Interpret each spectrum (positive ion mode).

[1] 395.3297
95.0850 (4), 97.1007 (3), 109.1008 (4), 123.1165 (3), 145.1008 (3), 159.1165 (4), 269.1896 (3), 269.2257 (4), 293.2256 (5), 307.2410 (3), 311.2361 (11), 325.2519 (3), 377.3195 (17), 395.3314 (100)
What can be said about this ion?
The ion is C28H43O+. Likely class: Steroids and steroid derivatives. (p = 1.00). RT = 976 s.
Peak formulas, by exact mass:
  95.0850: C7H11+
  97.1007: C7H13+
  109.1008: C8H13+
  123.1165: C9H15+
  145.1008: C11H13+
  159.1165: C12H15+
  269.1896: C19H25O+
  269.2257: C20H29+
  293.2256: C22H29+
  307.2410: C23H31+ (loss of C5H12O)
  311.2361: C22H31O+ (loss of C6H12)
  325.2519: C23H33O+ (loss of C5H10)
  377.3195: C28H41+ (loss of H2O)
  395.3314: C28H43O+ (precursor)

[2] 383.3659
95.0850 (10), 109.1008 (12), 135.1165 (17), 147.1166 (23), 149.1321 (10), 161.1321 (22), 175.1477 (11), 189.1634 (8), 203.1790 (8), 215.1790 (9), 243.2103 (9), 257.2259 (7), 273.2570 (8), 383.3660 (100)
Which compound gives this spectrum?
The ion is C28H47+. (p = 1.00). RT = 902 s.
Ranked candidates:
  Campesterol, CC(C)C(C)CCC(C)C1CCC2C3CC=C4CC(O)CCC4(C)C3CCC12C as [M+H-H2O]+ 0.26
  6alpha-hydroxycampestanol, CC(C)C(C)CCC(C)C1CCC2C3CC(O)C4CC(O)CCC4(C)C3CCC12C as [M+H-2H2O]+ 0.04
  something else 0.70
Peak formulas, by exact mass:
  95.0850: C7H11+
  109.1008: C8H13+
  135.1165: C10H15+
  147.1166: C11H15+
  149.1321: C11H17+
  161.1321: C12H17+
  175.1477: C13H19+
  189.1634: C14H21+
  203.1790: C15H23+
  215.1790: C16H23+
  243.2103: C18H27+
  257.2259: C19H29+
  273.2570: C20H33+
  383.3660: C28H47+ (precursor)

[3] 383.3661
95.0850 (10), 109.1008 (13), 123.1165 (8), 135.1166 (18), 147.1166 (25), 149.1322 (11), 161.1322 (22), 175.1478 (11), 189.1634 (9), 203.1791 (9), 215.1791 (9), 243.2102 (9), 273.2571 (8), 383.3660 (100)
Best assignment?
The ion is C28H47+. Likely class: Steroids and steroid derivatives. (p = 1.00). RT = 892 s.
Ranked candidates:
  Campesterol, CC(C)C(C)CCC(C)C1CCC2C3CC=C4CC(O)CCC4(C)C3CCC12C as [M+H-H2O]+ 0.26
  6alpha-hydroxycampestanol, CC(C)C(C)CCC(C)C1CCC2C3CC(O)C4CC(O)CCC4(C)C3CCC12C as [M+H-2H2O]+ 0.04
  something else 0.70
Peak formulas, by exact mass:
  95.0850: C7H11+
  109.1008: C8H13+
  123.1165: C9H15+
  135.1166: C10H15+
  147.1166: C11H15+
  149.1322: C11H17+
  161.1322: C12H17+
  175.1478: C13H19+
  189.1634: C14H21+
  203.1791: C15H23+
  215.1791: C16H23+
  243.2102: C18H27+
  273.2571: C20H33+
  383.3660: C28H47+ (precursor)

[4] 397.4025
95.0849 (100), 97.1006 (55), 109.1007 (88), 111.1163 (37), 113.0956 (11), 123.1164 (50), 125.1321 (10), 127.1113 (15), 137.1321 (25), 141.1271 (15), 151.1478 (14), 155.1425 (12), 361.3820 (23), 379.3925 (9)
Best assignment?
Likely formula C26H52O2 ([M+H]+, ion C26H53O2+). Likely class: Fatty Acyls. (p = 0.78). RT = 924 s.
Peak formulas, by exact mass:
  95.0849: C7H11+
  97.1006: C7H13+
  109.1007: C8H13+
  111.1163: C8H15+
  113.0956: C7H13O+
  123.1164: C9H15+
  125.1321: C9H17+
  127.1113: C8H15O+
  137.1321: C10H17+
  141.1271: C9H17O+
  151.1478: C11H19+
  155.1425: C10H19O+
  361.3820: C26H49+ (loss of 2 H2O)
  379.3925: C26H51O+ (loss of H2O)

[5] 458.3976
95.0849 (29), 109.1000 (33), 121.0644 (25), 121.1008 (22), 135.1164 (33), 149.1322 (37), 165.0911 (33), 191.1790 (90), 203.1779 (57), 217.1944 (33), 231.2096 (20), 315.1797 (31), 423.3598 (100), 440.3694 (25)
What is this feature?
Likely formula C30H48O2 ([M+NH4]+, ion C30H52NO2+). (p = 0.94). RT = 834 s.
Peak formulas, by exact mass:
  95.0849: C7H11+
  109.1000: C8H13+
  121.0644: C8H9O+
  121.1008: C9H13+
  135.1164: C10H15+
  149.1322: C11H17+
  165.0911: C10H13O2+
  191.1790: C14H23+
  203.1779: C15H23+
  217.1944: C16H25+
  231.2096: C17H27+
  423.3598: C30H47O+ (loss of H2O + NH3)

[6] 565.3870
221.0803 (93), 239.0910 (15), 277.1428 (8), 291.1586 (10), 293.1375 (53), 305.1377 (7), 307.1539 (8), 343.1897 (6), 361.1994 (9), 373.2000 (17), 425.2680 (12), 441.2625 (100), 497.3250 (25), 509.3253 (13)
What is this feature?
Ion formula probably C36H53O5+. (p = 0.81). RT = 875 s.
Peak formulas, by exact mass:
  221.0803: C12H13O4+
  239.0910: C12H15O5+
  277.1428: C16H21O4+
  291.1586: C17H23O4+
  293.1375: C16H21O5+
  305.1377: C17H21O5+
  307.1539: C17H23O5+
  343.1897: C21H27O4+
  361.1994: C21H29O5+
  373.2000: C22H29O5+
  425.2680: C27H37O4+
  441.2625: C27H37O5+
  497.3250: C31H45O5+ (loss of C5H8)
  509.3253: C32H45O5+ (loss of C4H8)

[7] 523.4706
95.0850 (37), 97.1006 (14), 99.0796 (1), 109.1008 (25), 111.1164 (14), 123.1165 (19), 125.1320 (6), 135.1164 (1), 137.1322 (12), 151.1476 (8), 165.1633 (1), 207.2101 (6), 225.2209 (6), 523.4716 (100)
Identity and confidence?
The ion is C33H63O4+. (p = 0.96). RT = 866 s.
Peak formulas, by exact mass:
  95.0850: C7H11+
  97.1006: C7H13+
  109.1008: C8H13+
  111.1164: C8H15+
  123.1165: C9H15+
  125.1320: C9H17+
  137.1322: C10H17+
  151.1476: C11H19+
  207.2101: C15H27+
  225.2209: C15H29O+
  523.4716: C33H63O4+ (precursor)

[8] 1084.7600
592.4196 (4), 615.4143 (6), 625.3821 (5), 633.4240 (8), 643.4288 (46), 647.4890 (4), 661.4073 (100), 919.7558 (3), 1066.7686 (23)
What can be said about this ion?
Not annotated. RT = 948 s

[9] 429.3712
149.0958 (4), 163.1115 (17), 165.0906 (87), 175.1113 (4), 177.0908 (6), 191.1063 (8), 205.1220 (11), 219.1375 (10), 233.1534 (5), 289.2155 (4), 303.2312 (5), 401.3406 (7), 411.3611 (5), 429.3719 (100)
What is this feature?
The ion is C29H49O2+. (p = 0.98). RT = 983 s.
Peak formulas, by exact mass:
  149.0958: C10H13O+
  163.1115: C11H15O+
  165.0906: C10H13O2+
  175.1113: C12H15O+
  177.0908: C11H13O2+
  191.1063: C12H15O2+
  205.1220: C13H17O2+
  219.1375: C14H19O2+
  233.1534: C15H21O2+
  289.2155: C19H29O2+
  303.2312: C20H31O2+
  401.3406: C27H45O2+ (loss of C2H4)
  411.3611: C29H47O+ (loss of H2O)
  429.3719: C29H49O2+ (precursor)

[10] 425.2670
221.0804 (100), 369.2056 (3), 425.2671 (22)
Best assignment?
Ion formula probably C27H37O4+. Likely class: Prenol lipids. (p = 0.77). RT = 894 s.
Peak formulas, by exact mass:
  221.0804: C12H13O4+
  425.2671: C27H37O4+ (precursor)

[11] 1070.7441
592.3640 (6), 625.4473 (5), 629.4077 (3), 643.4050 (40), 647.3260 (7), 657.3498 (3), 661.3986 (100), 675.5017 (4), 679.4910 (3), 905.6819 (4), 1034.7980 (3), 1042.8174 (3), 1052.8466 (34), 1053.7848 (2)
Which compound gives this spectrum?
No annotation. RT = 863 s

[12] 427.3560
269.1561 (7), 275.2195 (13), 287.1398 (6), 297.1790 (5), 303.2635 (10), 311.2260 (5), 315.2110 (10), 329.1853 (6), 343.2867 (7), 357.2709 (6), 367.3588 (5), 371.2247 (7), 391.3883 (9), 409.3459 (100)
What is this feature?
The ion is C29H47O2+. (p = 0.92). RT = 888 s.
Peak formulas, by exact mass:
  409.3459: C29H45O+ (loss of H2O)

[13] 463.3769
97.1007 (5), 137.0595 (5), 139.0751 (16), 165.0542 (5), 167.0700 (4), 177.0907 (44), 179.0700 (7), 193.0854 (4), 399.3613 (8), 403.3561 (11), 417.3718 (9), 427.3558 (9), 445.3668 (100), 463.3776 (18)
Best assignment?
Likely formula C29H50O4 ([M+H]+, ion C29H51O4+). (p = 0.86). RT = 960 s.
Ranked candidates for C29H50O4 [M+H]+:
  CC1=C(C)C(=O)C2(CCC(C)(O)CCCC(C)CCCC(C)CCCC(C)C)OC2(C)C1=O 0.12
  Alpha-Tocospiro A, CC(=O)C1(O)C(C)=C(C)C(=O)C12CCC(C)(CCCC(C)CCCC(C)CCCC(C)C)O2 0.11
  CC1=C(CCC(C)(O)CCCC(C)CCCC(C)CCCC(C)C)C(=O)C2(C)OC2(C)C1=O 0.11
  CC(=O)C12OC(C)(CCCC(C)CCCC(C)CCCC(C)C)CCC1(O)C(=O)C(C)=C2C 0.05
  CC1=C2CCC(C)(CCCC(C)CCCC(C)CCCC(C)C)OC23OC3(C)C(C)(O)C1=O 0.03
  something else 0.58
Peak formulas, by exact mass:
  97.1007: C7H13+
  137.0595: C8H9O2+
  139.0751: C8H11O2+
  165.0542: C9H9O3+
  167.0700: C9H11O3+
  177.0907: C11H13O2+
  179.0700: C10H11O3+
  193.0854: C11H13O3+
  399.3613: C28H47O+ (loss of CH2O2 + H2O)
  403.3561: C27H47O2+ (loss of C2H4O2)
  417.3718: C28H49O2+ (loss of CH2O2)
  427.3558: C29H47O2+ (loss of 2 H2O)
  445.3668: C29H49O3+ (loss of H2O)
  463.3776: C29H51O4+ (precursor)

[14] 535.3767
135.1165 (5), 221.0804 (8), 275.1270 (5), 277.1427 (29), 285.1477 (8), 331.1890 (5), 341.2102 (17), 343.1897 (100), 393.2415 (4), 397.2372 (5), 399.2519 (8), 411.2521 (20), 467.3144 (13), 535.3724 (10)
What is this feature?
Ion formula probably C35H51O4+. Likely class: Prenol lipids. (p = 0.76). RT = 956 s.
Peak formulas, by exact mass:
  135.1165: C10H15+
  221.0804: C12H13O4+
  275.1270: C16H19O4+
  277.1427: C16H21O4+
  285.1477: C18H21O3+
  331.1890: C20H27O4+
  341.2102: C22H29O3+
  343.1897: C21H27O4+
  393.2415: C26H33O3+
  397.2372: C25H33O4+
  399.2519: C25H35O4+
  411.2521: C26H35O4+
  467.3144: C30H43O4+ (loss of C5H8)
  535.3724: C35H51O4+ (precursor)

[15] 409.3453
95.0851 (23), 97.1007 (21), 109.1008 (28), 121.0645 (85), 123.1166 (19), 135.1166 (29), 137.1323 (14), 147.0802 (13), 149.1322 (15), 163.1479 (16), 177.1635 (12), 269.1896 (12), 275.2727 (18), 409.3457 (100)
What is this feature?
The ion is C29H45O+. Likely class: Steroids and steroid derivatives. (p = 0.98). RT = 984 s.
Peak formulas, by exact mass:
  95.0851: C7H11+
  97.1007: C7H13+
  109.1008: C8H13+
  121.0645: C8H9O+
  123.1166: C9H15+
  135.1166: C10H15+
  137.1323: C10H17+
  147.0802: C10H11O+
  149.1322: C11H17+
  163.1479: C12H19+
  177.1635: C13H21+
  269.1896: C19H25O+
  275.2727: C20H35+
  409.3457: C29H45O+ (precursor)

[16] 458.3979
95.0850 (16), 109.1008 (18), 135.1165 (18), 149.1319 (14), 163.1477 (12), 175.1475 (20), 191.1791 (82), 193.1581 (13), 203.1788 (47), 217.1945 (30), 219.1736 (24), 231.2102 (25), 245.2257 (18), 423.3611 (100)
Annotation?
Likely formula C30H48O2 ([M+NH4]+, ion C30H52NO2+). Likely class: Prenol lipids. (p = 0.98). RT = 824 s.
Peak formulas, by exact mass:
  95.0850: C7H11+
  109.1008: C8H13+
  135.1165: C10H15+
  149.1319: C11H17+
  163.1477: C12H19+
  175.1475: C13H19+
  191.1791: C14H23+
  193.1581: C13H21O+
  203.1788: C15H23+
  217.1945: C16H25+
  219.1736: C15H23O+
  231.2102: C17H27+
  245.2257: C18H29+
  423.3611: C30H47O+ (loss of H2O + NH3)

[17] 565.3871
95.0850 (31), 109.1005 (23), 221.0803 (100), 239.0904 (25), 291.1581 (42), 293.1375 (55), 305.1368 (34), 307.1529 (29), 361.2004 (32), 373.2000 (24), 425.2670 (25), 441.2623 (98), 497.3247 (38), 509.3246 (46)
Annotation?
Ion formula probably C36H53O5+. (p = 0.81). RT = 935 s.
Peak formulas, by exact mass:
  95.0850: C7H11+
  109.1005: C8H13+
  221.0803: C12H13O4+
  239.0904: C12H15O5+
  291.1581: C17H23O4+
  293.1375: C16H21O5+
  305.1368: C17H21O5+
  307.1529: C17H23O5+
  361.2004: C21H29O5+
  373.2000: C22H29O5+
  425.2670: C27H37O4+
  441.2623: C27H37O5+
  497.3247: C31H45O5+ (loss of C5H8)
  509.3246: C32H45O5+ (loss of C4H8)

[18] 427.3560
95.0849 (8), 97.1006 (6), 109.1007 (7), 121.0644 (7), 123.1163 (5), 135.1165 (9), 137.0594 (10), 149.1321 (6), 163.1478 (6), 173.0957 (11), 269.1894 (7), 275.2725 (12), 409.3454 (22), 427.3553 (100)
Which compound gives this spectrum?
The ion is C29H47O2+. Likely class: Steroids and steroid derivatives. (p = 0.99). RT = 888 s.
Peak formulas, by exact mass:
  95.0849: C7H11+
  97.1006: C7H13+
  109.1007: C8H13+
  121.0644: C8H9O+
  123.1163: C9H15+
  135.1165: C10H15+
  137.0594: C8H9O2+
  149.1321: C11H17+
  163.1478: C12H19+
  173.0957: C12H13O+
  269.1894: C19H25O+
  275.2725: C20H35+
  409.3454: C29H45O+ (loss of H2O)
  427.3553: C29H47O2+ (precursor)

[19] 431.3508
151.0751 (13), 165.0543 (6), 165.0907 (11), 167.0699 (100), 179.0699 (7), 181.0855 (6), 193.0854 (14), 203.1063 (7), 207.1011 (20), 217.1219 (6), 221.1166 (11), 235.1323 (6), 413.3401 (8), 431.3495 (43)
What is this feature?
The ion is C28H47O3+. (p = 0.99). RT = 975 s.
Peak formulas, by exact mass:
  151.0751: C9H11O2+
  165.0543: C9H9O3+
  165.0907: C10H13O2+
  167.0699: C9H11O3+
  179.0699: C10H11O3+
  181.0855: C10H13O3+
  193.0854: C11H13O3+
  203.1063: C13H15O2+
  207.1011: C12H15O3+
  217.1219: C14H17O2+
  221.1166: C13H17O3+
  235.1323: C14H19O3+
  413.3401: C28H45O2+ (loss of H2O)
  431.3495: C28H47O3+ (precursor)

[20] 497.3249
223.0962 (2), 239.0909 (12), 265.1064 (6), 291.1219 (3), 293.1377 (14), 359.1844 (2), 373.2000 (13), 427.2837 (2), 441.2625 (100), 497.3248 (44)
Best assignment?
Precursor ion composition C31H45O5+; no structure assigned. RT = 872 s.
Peak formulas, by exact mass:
  239.0909: C12H15O5+
  265.1064: C14H17O5+
  293.1377: C16H21O5+
  373.2000: C22H29O5+
  441.2625: C27H37O5+ (loss of C4H8)
  497.3248: C31H45O5+ (precursor)

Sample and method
Source given for the study: soil microbial community
Acquired on: LTQ Orbitrap Velos Pro
Preparation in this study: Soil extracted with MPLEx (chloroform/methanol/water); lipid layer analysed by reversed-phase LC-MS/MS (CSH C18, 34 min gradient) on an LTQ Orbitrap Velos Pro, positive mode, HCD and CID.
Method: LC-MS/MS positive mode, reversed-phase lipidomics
Material: arid grassland soil
Treatment: dry soil, no rewetting
Time: 0 min after wet-up
Project: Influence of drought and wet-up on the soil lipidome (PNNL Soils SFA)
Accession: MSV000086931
